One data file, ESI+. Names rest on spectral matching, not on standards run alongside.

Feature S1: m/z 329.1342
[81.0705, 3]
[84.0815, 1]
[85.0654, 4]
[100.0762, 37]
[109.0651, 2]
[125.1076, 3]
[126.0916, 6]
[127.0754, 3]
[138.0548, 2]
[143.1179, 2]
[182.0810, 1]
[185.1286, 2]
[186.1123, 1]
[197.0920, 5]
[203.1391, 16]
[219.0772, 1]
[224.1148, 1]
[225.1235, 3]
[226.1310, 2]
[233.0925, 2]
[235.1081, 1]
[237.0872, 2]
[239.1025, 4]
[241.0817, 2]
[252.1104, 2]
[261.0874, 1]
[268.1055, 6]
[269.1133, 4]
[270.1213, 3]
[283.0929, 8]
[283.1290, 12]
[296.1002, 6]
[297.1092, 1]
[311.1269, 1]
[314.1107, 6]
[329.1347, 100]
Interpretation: Ion C14H21N2O7+, likely [M+H]+ of C14H20N2O7; structure open. (p = 0.78). tR 37 s.
Chance of each structure for C14H20N2O7 [M+H]+: 0.10 CC=C(NC1=C(OC)C(=NCC(=O)O)CC(O)(CO)C1)C(=O)O | 0.90 not listed
Annotated peaks: 81.0705: C6H9+ | 85.0654: C5H9O+ | 100.0762: C5H10NO+ | 109.0651: C7H9O+ | 125.1076: C7H13N2+ | 126.0916: C7H12NO+ | 127.0754: C7H11O2+ | 138.0548: C7H8NO2+ | 143.1179: C7H15N2O+ | 185.1286: C9H17N2O2+ | 197.0920: C9H13N2O3+ | 225.1235: C11H17N2O3+ | 233.0925: C12H13N2O3+ (loss of C2H8O4) | 237.0872: C11H13N2O4+ (loss of C3H8O3) | 239.1025: C11H15N2O4+ (loss of C3H6O3) | 241.0817: C10H13N2O5+ (loss of C4H8O2) | 268.1055: C12H16N2O5+• | 269.1133: C12H17N2O5+ (loss of C2H4O2) | 283.0929: C12H15N2O6+ (loss of C2H6O) | 283.1290: C13H19N2O5+ (loss of CH2O2) | 296.1002: C13H16N2O6+• | 314.1107: C13H18N2O7+• | 329.1347: precursor

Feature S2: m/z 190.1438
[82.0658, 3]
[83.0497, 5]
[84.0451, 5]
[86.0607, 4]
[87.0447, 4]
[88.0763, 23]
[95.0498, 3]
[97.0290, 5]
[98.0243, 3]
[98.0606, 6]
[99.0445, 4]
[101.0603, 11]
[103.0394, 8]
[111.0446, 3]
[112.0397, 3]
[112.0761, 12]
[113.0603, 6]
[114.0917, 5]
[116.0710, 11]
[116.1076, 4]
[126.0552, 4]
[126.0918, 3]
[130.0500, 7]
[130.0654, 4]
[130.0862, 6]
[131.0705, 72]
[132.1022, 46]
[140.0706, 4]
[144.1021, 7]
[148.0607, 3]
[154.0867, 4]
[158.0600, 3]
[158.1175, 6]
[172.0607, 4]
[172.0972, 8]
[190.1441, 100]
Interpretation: Ion formula C9H20NO3+; adduct and structure open. (p = 0.99). tR 52 s.
Annotated peaks: 82.0658: C5H8N+ | 83.0497: C5H7O+ | 84.0451: C4H6NO+ | 86.0607: C4H8NO+ | 87.0447: C4H7O2+ | 88.0763: C4H10NO+ | 95.0498: C6H7O+ (loss of C3H13NO2) | 97.0290: C5H5O2+ (loss of C4H15NO) | 98.0606: C5H8NO+ (loss of C4H12O2) | 99.0445: C5H7O2+ (loss of C4H13NO) | 101.0603: C5H9O2+ (loss of C4H11NO) | 103.0394: C4H7O3+ (loss of C5H13N) | 112.0761: C6H10NO+ (loss of C3H10O2) | 113.0603: C6H9O2+ (loss of C3H11NO) | 114.0917: C6H12NO+ (loss of C3H8O2) | 116.0710: C5H10NO2+ (loss of C4H10O) | 116.1076: C6H14NO+ (loss of C3H6O2) | 130.0862: C6H12NO2+ (loss of C3H8O) | 131.0705: C6H11O3+ (loss of C3H9N) | 132.1022: C6H14NO2+ (loss of C3H6O) | 144.1021: C7H14NO2+ (loss of C2H6O) | 158.1175: C8H16NO2+ (loss of CH4O) | 190.1441: precursor

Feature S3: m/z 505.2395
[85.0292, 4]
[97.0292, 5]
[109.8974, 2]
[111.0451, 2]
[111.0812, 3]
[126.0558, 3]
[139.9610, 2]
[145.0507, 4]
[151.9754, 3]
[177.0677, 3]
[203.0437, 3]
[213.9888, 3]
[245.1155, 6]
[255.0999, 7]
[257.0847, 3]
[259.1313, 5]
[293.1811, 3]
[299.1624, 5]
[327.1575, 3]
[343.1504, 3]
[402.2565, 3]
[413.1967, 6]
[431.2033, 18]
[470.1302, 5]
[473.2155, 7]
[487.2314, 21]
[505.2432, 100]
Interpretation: No annotation. tR 58 s.

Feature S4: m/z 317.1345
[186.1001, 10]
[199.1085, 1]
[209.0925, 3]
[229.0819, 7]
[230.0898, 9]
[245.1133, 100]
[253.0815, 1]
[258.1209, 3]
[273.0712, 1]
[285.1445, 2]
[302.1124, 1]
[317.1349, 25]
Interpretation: Ion C13H21N2O7+, likely [M+H]+ of C13H20N2O7; structure open. Class: Carboxylic acids and derivatives. (p = 0.94). tR 60 s.
Chance of each structure for C13H20N2O7 [M+H]+: 0.06 COC1=C(NCC(=O)O)CC(O)(CO)CC1=NC=C(O)CO (in silico) | 0.05 COC1=C(NCC(=O)O)CC(O)(CO)CC1=NC(C)C(=O)O (in silico) | 0.89 not listed
Annotated peaks: 229.0819: C9H13N2O5+ (loss of C4H8O2) | 245.1133: C10H17N2O5+ (loss of C3H4O2) | 317.1349: precursor

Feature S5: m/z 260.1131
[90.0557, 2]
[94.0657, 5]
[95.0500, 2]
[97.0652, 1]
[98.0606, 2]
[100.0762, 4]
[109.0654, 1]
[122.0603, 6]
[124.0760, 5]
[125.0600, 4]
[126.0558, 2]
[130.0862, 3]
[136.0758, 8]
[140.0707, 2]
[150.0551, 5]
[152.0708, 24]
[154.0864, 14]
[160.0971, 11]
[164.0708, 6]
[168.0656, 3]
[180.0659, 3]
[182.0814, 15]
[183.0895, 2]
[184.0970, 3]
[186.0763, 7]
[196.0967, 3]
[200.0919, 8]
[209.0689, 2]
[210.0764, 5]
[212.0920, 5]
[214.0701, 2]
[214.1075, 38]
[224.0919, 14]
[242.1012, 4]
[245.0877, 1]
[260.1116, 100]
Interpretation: Not annotated. tR 62 s.

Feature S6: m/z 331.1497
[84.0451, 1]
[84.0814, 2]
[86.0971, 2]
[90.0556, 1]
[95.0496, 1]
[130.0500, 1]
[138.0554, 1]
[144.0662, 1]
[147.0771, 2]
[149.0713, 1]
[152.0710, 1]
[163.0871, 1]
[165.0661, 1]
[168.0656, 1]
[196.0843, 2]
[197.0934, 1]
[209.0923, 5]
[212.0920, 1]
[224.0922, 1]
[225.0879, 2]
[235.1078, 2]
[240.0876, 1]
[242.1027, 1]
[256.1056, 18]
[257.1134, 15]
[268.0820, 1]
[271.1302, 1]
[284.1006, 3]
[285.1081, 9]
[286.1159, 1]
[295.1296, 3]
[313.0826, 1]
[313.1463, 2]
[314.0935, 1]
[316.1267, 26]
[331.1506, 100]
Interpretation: Ion C14H23N2O7+, likely [M+H]+ of C14H22N2O7; structure open. Class: Carboxylic acids and derivatives. (p = 0.97). tR 64 s.
Annotated peaks: 84.0814: C5H10N+ | 86.0971: C5H12N+ | 90.0556: C3H8NO2+ | 130.0500: C5H8NO3+ | 147.0771: C5H11N2O3+ | 149.0713: C8H9N2O+ | 152.0710: C8H10NO2+ | 165.0661: C8H9N2O2+ | 168.0656: C8H10NO3+ | 197.0934: C9H13N2O3+ | 209.0923: C10H13N2O3+ | 225.0879: C10H13N2O4+ | 235.1078: C12H15N2O3+ (loss of C2H8O4) | 256.1056: C11H16N2O5+• | 257.1134: C11H17N2O5+ (loss of C3H6O2) | 268.0820: C12H14NO6+ (loss of C2H9NO) | 271.1302: C12H19N2O5+ (loss of C2H4O2) | 284.1006: C12H16N2O6+• | 285.1081: C12H17N2O6+ (loss of C2H6O) | 295.1296: C14H19N2O5+ (loss of 2 H2O) | 316.1267: C13H20N2O7+• | 331.1506: precursor

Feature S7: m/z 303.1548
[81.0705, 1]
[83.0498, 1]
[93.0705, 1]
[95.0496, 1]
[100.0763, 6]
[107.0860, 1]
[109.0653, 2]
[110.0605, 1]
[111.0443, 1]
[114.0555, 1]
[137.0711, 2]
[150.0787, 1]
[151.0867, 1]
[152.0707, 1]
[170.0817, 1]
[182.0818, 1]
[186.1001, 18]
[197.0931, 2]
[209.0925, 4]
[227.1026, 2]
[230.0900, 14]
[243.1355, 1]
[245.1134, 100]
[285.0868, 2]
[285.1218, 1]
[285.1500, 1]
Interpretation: Ion C13H23N2O6+, likely [M+H]+ of C13H22N2O6; structure open. (p = 0.95). tR 70 s.
Chance of each structure for C13H22N2O6 [M+H]+: 0.45 Palythinol, COC1=C(NCC(=O)O)CC(O)(CO)CC1=NC(C)CO | 0.10 COC1=C(NCC(C)O)CC(O)(CO)CC1=NCC(=O)O | 0.45 not listed
Annotated peaks: 100.0763: C5H10NO+ | 230.0900: C9H14N2O5+• | 245.1134: C10H17N2O5+ (loss of C3H6O)

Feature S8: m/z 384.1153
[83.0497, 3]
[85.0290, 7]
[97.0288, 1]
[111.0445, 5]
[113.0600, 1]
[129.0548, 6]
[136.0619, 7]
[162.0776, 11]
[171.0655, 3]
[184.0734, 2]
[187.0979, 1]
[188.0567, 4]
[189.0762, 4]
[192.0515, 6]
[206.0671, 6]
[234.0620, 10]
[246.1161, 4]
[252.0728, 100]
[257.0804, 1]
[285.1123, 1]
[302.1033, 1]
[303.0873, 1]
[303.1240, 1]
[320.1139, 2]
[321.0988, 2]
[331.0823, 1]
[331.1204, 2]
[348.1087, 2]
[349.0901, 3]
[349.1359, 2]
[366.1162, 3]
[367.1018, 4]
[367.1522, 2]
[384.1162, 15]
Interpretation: C14H17N5O8, [M+H]+: S-N6-succinyladenosine or an isomer (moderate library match). O=C(O)CC(Nc1ncnc2c1ncn2C1OC(CO)C(O)C1O)C(=O)O. (Nucleosides, nucleotides, and analogues > Purine nucleosides). tR 123 s.
Annotated peaks: 85.0290: C4H5O2+ | 136.0619: C5H6N5+ | 162.0776: C7H8N5+ | 252.0728: C9H10N5O4+ | 384.1162: precursor

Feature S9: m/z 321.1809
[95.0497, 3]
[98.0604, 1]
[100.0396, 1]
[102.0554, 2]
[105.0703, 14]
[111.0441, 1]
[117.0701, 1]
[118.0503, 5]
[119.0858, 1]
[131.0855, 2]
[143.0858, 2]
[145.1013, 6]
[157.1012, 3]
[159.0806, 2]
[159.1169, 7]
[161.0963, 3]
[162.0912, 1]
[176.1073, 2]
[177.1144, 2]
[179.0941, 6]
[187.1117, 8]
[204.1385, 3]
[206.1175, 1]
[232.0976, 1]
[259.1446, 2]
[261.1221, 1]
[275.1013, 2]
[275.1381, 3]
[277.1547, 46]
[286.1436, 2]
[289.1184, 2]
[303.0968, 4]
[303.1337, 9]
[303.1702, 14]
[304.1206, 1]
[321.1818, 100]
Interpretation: Best ion formula, uncertain: C17H25N2O4+. (p = 0.88). tR 133 s.
Annotated peaks: 95.0497: C6H7O+ | 102.0554: C4H8NO2+ | 105.0703: C8H9+ | 118.0503: C4H8NO3+ | 157.1012: C12H13+ | 159.0806: C11H11O+ | 159.1169: C12H15+ | 161.0963: C11H13O+ | 176.1073: C11H14NO+ | 179.0941: C10H13NO2+• | 187.1117: C13H15O+ | 204.1385: C13H18NO+ | 259.1446: C15H19N2O2+ (loss of C2H6O2) | 277.1547: C15H21N2O3+ (loss of C2H4O) | 286.1436: C17H20NO3+ (loss of H2O + NH3) | 303.1702: C17H23N2O3+ (loss of H2O) | 321.1818: precursor

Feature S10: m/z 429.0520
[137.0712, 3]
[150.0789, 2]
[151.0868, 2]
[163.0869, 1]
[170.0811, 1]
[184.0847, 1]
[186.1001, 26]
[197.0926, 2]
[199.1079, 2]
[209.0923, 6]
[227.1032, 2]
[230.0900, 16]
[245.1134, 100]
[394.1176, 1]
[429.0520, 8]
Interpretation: Not annotated. tR 142 s.

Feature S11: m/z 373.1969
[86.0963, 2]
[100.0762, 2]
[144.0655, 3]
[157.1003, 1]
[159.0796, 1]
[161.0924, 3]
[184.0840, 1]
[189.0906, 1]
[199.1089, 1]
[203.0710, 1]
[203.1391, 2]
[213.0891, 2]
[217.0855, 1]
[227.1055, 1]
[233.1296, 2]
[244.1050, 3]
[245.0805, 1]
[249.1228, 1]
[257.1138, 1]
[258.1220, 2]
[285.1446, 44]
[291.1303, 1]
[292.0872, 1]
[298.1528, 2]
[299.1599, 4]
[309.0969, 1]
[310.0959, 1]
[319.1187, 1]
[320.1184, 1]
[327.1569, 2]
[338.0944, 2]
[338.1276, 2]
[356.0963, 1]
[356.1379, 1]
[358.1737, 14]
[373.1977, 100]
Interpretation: Ion C17H29N2O7+, likely [M+H]+ of C17H28N2O7; structure open. Class: Carboxylic acids and derivatives. (p = 0.90). tR 167 s.
Annotated peaks: 86.0963: C5H12N+ | 100.0762: C5H10NO+ | 144.0655: C6H10NO3+ | 161.0924: C6H13N2O3+ | 203.1391: C9H19N2O3+ | 285.1446: C13H21N2O5+ (loss of C4H8O2) | 299.1599: C14H23N2O5+ (loss of C3H6O2) | 358.1737: C16H26N2O7+• | 373.1977: precursor

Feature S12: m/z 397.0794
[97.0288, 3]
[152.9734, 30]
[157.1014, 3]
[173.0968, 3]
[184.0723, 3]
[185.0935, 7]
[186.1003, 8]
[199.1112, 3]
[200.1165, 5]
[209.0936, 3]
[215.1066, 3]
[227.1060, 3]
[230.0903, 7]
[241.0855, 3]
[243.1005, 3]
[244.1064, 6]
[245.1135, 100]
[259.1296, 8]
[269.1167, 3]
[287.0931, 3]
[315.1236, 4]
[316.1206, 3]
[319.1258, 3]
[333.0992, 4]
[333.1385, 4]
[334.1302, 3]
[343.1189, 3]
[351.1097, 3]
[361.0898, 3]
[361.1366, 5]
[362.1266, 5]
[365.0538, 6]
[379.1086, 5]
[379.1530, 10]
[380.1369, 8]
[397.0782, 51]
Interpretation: No confident match or formula. tR 170 s.

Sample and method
Source given for the study: environmental samples
Acquired on: Q Exactive
Preparation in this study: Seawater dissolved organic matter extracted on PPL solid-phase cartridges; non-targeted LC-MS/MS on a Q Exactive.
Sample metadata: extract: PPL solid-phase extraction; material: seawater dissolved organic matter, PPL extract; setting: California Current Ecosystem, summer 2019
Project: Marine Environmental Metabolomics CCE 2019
